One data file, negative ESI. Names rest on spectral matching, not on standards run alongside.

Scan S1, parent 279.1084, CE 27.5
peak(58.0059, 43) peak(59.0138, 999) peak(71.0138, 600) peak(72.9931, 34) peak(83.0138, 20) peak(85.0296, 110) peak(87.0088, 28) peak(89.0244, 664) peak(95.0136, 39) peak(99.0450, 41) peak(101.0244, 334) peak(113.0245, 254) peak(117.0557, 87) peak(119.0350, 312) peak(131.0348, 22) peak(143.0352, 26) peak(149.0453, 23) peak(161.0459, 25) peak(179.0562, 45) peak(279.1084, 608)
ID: C11H19O8-; most likely C11H20O8 as [M-H]-. No structure assigned. Estimated probability 0.98.
Peak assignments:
m/z 279.1084 C11H19O8- (precursor)
m/z 179.0562 C6H11O6-
m/z 119.0350 C4H7O4-
m/z 117.0557 C5H9O3-
m/z 113.0245 C5H5O3-
m/z 101.0244 C4H5O3-
m/z 99.0450 C5H7O2-
m/z 89.0244 C3H5O3-
m/z 85.0296 C4H5O2-
m/z 71.0138 C3H3O2-
m/z 59.0138 C2H3O2-

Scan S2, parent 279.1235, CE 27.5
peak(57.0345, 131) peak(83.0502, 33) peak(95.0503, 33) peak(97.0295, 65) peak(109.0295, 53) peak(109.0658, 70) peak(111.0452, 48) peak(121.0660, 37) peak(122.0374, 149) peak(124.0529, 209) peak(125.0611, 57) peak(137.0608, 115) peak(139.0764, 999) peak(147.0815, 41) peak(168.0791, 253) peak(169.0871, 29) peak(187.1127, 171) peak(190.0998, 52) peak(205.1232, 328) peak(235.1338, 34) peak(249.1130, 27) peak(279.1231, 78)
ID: C15H19O5-; most likely C15H20O5 as [M-H]-. No structure assigned. Estimated probability 1.00.
Peak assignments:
m/z 279.1231 C15H19O5- (precursor)
m/z 205.1232 C13H17O2-
m/z 187.1127 C13H15O-
m/z 168.0791 C9H12O3-•
m/z 147.0815 C10H11O-
m/z 139.0764 C8H11O2-
m/z 137.0608 C8H9O2-
m/z 125.0611 C7H9O2-
m/z 124.0529 C7H8O2-•
m/z 122.0374 C7H6O2-•
m/z 111.0452 C6H7O2-
m/z 109.0658 C7H9O-
m/z 109.0295 C6H5O2-
m/z 97.0295 C5H5O2-
m/z 57.0345 C3H5O-
Possible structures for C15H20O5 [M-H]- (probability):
Phaseic acid, CC(C=CC1(O)C2(C)COC1(C)CC(=O)C2)=CC(=O)O: 0.27
CC(C=CC12OCC1(O)CC(=O)CC2(C)C)=CC(=O)O: 0.04
not listed: 0.69

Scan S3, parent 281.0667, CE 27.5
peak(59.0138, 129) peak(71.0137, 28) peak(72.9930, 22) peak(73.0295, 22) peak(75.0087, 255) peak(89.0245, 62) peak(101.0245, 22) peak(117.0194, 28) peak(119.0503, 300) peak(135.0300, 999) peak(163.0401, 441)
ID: C13H13O7-; most likely C13H14O7 as [M-H]-. No structure assigned. Class: Cinnamic acids and derivatives. Estimated probability 0.99.
Peak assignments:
m/z 163.0401 C9H7O3-
m/z 135.0300 C4H7O5-
m/z 119.0503 C8H7O-
m/z 89.0245 C3H5O3-
m/z 75.0087 C2H3O3-
m/z 59.0138 C2H3O2-
Possible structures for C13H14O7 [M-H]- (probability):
O=C(C=Cc1ccc(O)cc1)OC(C(=O)O)C(O)CO (in silico): 0.06
O=C(C=Cc1ccc(O)cc1)OC(CO)C(O)C(=O)O (in silico): 0.05
O=C(C=Cc1ccc(O)cc1)OCC(O)C(O)C(=O)O (in silico): 0.04
not listed: 0.85

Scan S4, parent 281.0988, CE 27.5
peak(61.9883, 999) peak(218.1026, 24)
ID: Ion formula C9H17N2O8-; adduct and structure open. Estimated probability 0.96.

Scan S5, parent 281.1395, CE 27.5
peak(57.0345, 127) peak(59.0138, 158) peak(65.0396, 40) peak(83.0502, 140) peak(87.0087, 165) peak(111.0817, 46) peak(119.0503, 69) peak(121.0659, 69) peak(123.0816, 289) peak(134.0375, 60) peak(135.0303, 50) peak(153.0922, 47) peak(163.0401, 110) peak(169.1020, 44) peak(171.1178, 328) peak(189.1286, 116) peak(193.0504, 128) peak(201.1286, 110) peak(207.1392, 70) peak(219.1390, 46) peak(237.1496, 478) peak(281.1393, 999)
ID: C15H21O5-; most likely C15H22O5 as [M-H]-. No structure assigned. Class: Prenol lipids. Estimated probability 0.97.
Peak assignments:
m/z 281.1393 C15H21O5- (precursor)
m/z 237.1496 C14H21O3-
m/z 219.1390 C14H19O2-
m/z 207.1392 C13H19O2-
m/z 201.1286 C14H17O-
m/z 193.0504 C10H9O4-
m/z 189.1286 C13H17O-
m/z 171.1178 C13H15-
m/z 169.1020 C13H13-
m/z 163.0401 C9H7O3-
m/z 153.0922 C9H13O2-
m/z 135.0303 C4H7O5-
m/z 134.0375 C8H6O2-•
m/z 123.0816 C8H11O-
m/z 121.0659 C8H9O-
m/z 119.0503 C8H7O-
m/z 111.0817 C7H11O-
m/z 87.0087 C3H3O3-
m/z 83.0502 C5H7O-
m/z 65.0396 C5H5-
m/z 59.0138 C2H3O2-
m/z 57.0345 C3H5O-
Possible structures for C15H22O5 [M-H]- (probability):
CC(C=CC1(O)C2(C)COC1(C)CC(O)C2)=CC(=O)O: 0.43
CC(C=CC1CC2(CO2)CC(CC(=O)O)O1)=CCCO: 0.09
not listed: 0.48

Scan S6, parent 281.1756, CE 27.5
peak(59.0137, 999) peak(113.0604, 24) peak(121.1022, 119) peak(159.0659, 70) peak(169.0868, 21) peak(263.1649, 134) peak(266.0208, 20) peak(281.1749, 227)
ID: C16H25O4-; most likely C16H26O4 as [M-H]-. No structure assigned. Estimated probability 0.74.
Peak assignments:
m/z 281.1749 C16H25O4- (precursor)
m/z 263.1649 C16H23O3-
m/z 159.0659 C7H11O4-
m/z 121.1022 C9H13-
m/z 59.0137 C2H3O2-

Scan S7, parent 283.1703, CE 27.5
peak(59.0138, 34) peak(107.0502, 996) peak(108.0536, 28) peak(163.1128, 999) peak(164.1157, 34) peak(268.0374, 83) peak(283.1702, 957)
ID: C19H23O2-; most likely C19H24O2 as [M-H]-. No structure assigned. Class: Benzene and substituted derivatives. Estimated probability 1.00.
Peak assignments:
m/z 283.1702 C19H23O2- (precursor)
m/z 163.1128 C11H15O-
m/z 107.0502 C7H7O-
Possible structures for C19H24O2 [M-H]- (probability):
Cc1ccc(O)c(Cc2cc(C)cc(C(C)(C)C)c2O)c1: 0.39
3-butyl-2-[(2-hydroxy-5-methylphenyl)methyl]-4-methylphenol, CCCCc1c(C)ccc(O)c1Cc1cc(C)ccc1O: 0.03
not listed: 0.58

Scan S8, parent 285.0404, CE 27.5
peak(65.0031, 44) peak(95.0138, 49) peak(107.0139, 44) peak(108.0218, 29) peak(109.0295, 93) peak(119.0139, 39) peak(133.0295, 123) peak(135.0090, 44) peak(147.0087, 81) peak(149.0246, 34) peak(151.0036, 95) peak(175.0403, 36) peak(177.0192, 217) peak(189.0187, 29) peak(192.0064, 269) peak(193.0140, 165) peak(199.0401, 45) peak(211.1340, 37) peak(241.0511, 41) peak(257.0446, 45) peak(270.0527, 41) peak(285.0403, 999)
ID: C15H9O6-; most likely C15H10O6 as [M-H]-. No structure assigned. Estimated probability 1.00.
Peak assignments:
m/z 285.0403 C15H9O6- (precursor)
m/z 241.0511 C14H9O4-
m/z 199.0401 C12H7O3-
m/z 193.0140 C9H5O5-
m/z 177.0192 C9H5O4-
m/z 149.0246 C8H5O3-
m/z 133.0295 C8H5O2-
m/z 108.0218 C6H4O2-•
m/z 95.0138 C5H3O2-
m/z 65.0031 C4HO-
Possible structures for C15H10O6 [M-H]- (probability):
Demethoxycapillarisin, O=c1cc(Oc2ccc(O)cc2)oc2cc(O)cc(O)c12: 0.44
O=C1C=CC(O)(c2coc3cc(O)cc(O)c3c2=O)C=C1: 0.15
5,7-dihydroxy-2-(2-hydroxyphenoxy)chromen-4-one, O=c1cc(Oc2ccccc2O)oc2cc(O)cc(O)c12: 0.06
Protoapigenone, O=C1C=CC(O)(c2cc(=O)c3c(O)cc(O)cc3o2)C=C1: 0.05
not listed: 0.30

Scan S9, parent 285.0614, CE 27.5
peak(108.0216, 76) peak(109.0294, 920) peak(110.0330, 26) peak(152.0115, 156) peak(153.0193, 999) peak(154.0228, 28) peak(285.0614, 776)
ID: C12H13O8-; most likely C12H14O8 as [M-H]-. No structure assigned. Estimated probability 0.99.
Peak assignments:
m/z 285.0614 C12H13O8- (precursor)
m/z 153.0193 C7H5O4-
m/z 152.0115 C7H4O4-•
m/z 109.0294 C6H5O2-
Possible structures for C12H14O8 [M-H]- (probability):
O=C(O)c1ccc(OC2OCC(O)C(O)C2O)c(O)c1 (in silico): 0.14
O=C(O)c1ccc(O)c(OC2OCC(O)C(O)C2O)c1: 0.10
Dihydrobenzoic acid pentose, O=C(OC1OCC(O)C(O)C1O)c1ccc(O)c(O)c1: 0.08
not listed: 0.68

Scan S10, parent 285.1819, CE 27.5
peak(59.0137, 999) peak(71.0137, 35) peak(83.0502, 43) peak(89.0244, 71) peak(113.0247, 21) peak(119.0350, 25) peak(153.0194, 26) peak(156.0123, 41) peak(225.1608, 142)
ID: Ion formula C14H25N2O4-; adduct and structure open. Estimated probability 0.99.
Peak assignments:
m/z 225.1608 C12H21N2O2-
m/z 89.0244 C3H5O3-
m/z 83.0502 C5H7O-
m/z 59.0137 C2H3O2-

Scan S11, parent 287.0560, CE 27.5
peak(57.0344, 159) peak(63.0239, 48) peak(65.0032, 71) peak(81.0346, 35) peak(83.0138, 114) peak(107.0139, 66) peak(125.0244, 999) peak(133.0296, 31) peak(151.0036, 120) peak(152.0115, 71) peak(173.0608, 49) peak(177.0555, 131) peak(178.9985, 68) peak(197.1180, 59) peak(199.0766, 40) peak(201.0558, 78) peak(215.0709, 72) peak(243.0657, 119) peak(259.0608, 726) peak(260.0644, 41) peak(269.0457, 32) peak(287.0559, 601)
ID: Dihydrokaempferol, C15H12O6, [M-H]-, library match (level 2). SMILES O=C1c2c(O)cc(O)cc2OC(c2ccc(O)cc2)C1O Ambiguous: Maesopsin (O=C1c2c(O)cc(O)cc2OC1(O)Cc1ccc(O)cc1) fits too.
Peak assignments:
m/z 287.0559 C15H11O6- (precursor)
m/z 269.0457 C15H9O5-
m/z 259.0608 C14H11O5-
m/z 215.0709 C13H11O3-
m/z 201.0558 C12H9O3-
m/z 199.0766 C13H11O2-
m/z 173.0608 C11H9O2-
m/z 133.0296 C8H5O2-
m/z 125.0244 C6H5O3-
m/z 83.0138 C4H3O2-
m/z 81.0346 C5H5O-
m/z 65.0032 C4HO-
m/z 63.0239 C5H3-
m/z 57.0344 C3H5O-

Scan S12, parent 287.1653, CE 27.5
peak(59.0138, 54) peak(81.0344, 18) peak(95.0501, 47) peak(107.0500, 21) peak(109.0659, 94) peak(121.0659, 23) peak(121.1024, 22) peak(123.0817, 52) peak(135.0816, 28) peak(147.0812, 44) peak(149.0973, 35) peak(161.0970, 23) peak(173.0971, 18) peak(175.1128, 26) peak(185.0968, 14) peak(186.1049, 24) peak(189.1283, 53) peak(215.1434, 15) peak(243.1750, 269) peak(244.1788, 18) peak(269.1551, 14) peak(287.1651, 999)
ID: C18H23O3-; most likely C18H24O3 as [M-H]-. No structure assigned. Estimated probability 0.98.
Peak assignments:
m/z 287.1651 C18H23O3- (precursor)
m/z 269.1551 C18H21O2-
m/z 243.1750 C17H23O-
m/z 189.1283 C13H17O-
m/z 185.0968 C13H13O-
m/z 175.1128 C12H15O-
m/z 173.0971 C12H13O-
m/z 161.0970 C11H13O-
m/z 149.0973 C10H13O-
m/z 147.0812 C10H11O-
m/z 135.0816 C9H11O-
m/z 123.0817 C8H11O-
m/z 121.1024 C9H13-
m/z 121.0659 C8H9O-
m/z 109.0659 C7H9O-
m/z 107.0500 C7H7O-
m/z 95.0501 C6H7O-
m/z 81.0344 C5H5O-
m/z 59.0138 C2H3O2-
Possible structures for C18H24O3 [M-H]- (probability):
CCC=CCC1C(=O)C=CC1C=C=CCCCCC(=O)O: 0.30
not listed: 0.70

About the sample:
Source given for the study: Robinia pseudoacacia
MS platform: Q Exactive
Project: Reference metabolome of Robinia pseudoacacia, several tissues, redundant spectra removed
